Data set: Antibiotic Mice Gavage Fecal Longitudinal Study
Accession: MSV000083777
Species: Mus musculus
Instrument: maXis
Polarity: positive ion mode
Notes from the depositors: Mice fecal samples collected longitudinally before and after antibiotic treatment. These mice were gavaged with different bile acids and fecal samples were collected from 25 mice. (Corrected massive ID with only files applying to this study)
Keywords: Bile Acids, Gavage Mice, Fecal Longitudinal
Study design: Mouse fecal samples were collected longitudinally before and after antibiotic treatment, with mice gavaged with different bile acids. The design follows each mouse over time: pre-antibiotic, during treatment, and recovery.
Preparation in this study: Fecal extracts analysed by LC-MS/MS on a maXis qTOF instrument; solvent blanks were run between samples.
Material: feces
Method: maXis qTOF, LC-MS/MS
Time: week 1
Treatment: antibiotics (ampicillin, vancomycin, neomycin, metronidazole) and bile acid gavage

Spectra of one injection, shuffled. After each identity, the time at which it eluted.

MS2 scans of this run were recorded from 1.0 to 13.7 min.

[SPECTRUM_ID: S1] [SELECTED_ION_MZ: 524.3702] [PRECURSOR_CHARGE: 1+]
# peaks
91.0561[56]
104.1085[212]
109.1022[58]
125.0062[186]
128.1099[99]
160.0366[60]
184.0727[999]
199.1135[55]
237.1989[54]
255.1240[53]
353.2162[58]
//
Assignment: Ion formula C26H55NO7P+; adduct and structure open. Class: Glycerophospholipids. (p = 1.00). It comes off at 7.8 min.
Peaks:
- m/z 160.0366 C2H11NO5P+
- m/z 184.0727 C5H15NO4P+

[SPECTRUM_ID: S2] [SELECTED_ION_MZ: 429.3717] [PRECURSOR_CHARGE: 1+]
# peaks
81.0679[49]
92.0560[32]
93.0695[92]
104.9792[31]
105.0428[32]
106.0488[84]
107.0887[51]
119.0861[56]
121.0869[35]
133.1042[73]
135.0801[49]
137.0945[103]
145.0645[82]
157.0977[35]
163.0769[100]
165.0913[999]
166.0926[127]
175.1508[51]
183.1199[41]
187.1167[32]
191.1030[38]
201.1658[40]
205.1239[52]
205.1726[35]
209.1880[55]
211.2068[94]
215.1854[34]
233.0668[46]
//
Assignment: Ion formula C29H49O2+; adduct and structure open. (p = 0.92). It comes off at 6.2 min.
Peaks:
- m/z 93.0695 C7H9+
- m/z 119.0861 C9H11+
- m/z 135.0801 C9H11O+
- m/z 145.0645 C10H9O+
- m/z 165.0913 C10H13O2+

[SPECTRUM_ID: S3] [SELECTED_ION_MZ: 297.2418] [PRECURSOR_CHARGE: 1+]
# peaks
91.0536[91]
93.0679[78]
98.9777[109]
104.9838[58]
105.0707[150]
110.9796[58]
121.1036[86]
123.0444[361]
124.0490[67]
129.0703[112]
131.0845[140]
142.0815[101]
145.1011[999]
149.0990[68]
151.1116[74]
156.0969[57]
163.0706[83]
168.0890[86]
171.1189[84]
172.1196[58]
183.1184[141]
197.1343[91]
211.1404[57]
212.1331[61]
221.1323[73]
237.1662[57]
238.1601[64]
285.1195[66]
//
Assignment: Ion formula C18H33O3+; adduct and structure open. (p = 0.95). It comes off at 4.9 min.
Peaks:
- m/z 91.0536 C7H7+
- m/z 105.0707 C8H9+
- m/z 123.0444 C7H7O2+
- m/z 129.0703 C10H9+
- m/z 131.0845 C10H11+
- m/z 145.1011 C11H13+
- m/z 151.1116 C10H15O+

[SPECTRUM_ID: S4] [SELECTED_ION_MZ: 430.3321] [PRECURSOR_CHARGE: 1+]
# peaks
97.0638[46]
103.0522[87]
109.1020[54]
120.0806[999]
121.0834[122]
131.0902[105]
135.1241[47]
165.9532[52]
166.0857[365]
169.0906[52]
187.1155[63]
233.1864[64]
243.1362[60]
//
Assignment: C27H44NO3+; most likely C27H43NO3 as [M+H]+. No structure assigned. Class: Carboxylic acids and derivatives. (p = 0.96). It comes off at 8.7 min.
Peaks:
- m/z 97.0638 C6H9O+
- m/z 109.1020 C8H13+
- m/z 120.0806 C8H10N+
- m/z 166.0857 C9H12NO2+
- m/z 243.1362 C16H19O2+

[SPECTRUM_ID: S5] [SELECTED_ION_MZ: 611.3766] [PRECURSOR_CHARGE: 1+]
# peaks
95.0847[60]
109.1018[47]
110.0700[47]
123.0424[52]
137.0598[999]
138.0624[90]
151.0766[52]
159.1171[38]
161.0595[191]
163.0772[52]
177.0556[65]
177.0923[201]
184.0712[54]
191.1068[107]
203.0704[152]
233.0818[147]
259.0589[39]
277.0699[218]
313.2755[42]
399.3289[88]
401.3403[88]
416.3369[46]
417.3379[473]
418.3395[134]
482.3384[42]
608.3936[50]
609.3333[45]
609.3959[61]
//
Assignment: Ion formula C33H55O10+; adduct and structure open. (p = 0.92). It comes off at 6.4 min.
Peaks:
- m/z 95.0847 C7H11+
- m/z 109.1018 C8H13+
- m/z 137.0598 C8H9O2+
- m/z 161.0595 C10H9O2+
- m/z 191.1068 C12H15O2+
- m/z 203.0704 C12H11O3+
- m/z 233.0818 C13H13O4+
- m/z 277.0699 C14H13O6+
- m/z 401.3403 C27H45O2+
- m/z 417.3379 C27H45O3+

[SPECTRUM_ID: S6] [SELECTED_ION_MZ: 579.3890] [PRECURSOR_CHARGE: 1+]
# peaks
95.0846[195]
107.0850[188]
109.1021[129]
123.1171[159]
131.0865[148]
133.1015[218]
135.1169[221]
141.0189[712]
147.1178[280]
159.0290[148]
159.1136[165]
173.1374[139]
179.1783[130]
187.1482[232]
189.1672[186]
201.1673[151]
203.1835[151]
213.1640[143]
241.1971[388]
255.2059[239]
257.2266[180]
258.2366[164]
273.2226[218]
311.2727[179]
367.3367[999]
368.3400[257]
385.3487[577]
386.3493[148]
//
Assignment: Ion formula C33H55O8+; adduct and structure open. Class: Steroids and steroid derivatives. (p = 0.99). It comes off at 6.9 min.
Peaks:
- m/z 95.0846 C7H11+
- m/z 107.0850 C8H11+
- m/z 123.1171 C9H15+
- m/z 133.1015 C10H13+
- m/z 135.1169 C10H15+
- m/z 141.0189 C6H5O4+
- m/z 159.0290 C6H7O5+
- m/z 179.1783 C13H23+
- m/z 187.1482 C14H19+
- m/z 213.1640 C16H21+
- m/z 257.2266 C19H29+
- m/z 273.2226 C19H29O+
- m/z 311.2727 C23H35+
- m/z 367.3367 C27H43+

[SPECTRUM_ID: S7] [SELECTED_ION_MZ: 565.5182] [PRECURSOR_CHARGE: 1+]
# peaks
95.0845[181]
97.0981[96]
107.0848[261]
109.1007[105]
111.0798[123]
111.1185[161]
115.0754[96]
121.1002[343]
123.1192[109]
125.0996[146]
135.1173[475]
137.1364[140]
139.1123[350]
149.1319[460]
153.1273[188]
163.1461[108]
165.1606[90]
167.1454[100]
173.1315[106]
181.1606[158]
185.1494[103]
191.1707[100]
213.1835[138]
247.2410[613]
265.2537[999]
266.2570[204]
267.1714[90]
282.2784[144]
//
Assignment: Ion formula C36H69O4+; adduct and structure open. Class: Fatty Acyls. (p = 1.00). It comes off at 8.8 min.
Peaks:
- m/z 95.0845 C7H11+
- m/z 107.0848 C8H11+
- m/z 109.1007 C8H13+
- m/z 111.0798 C7H11O+
- m/z 115.0754 C6H11O2+
- m/z 121.1002 C9H13+
- m/z 135.1173 C10H15+
- m/z 139.1123 C9H15O+
- m/z 149.1319 C11H17+
- m/z 153.1273 C10H17O+
- m/z 173.1315 C13H17+
- m/z 213.1835 C13H25O2+
- m/z 247.2410 C18H31+
- m/z 265.2537 C18H33O+
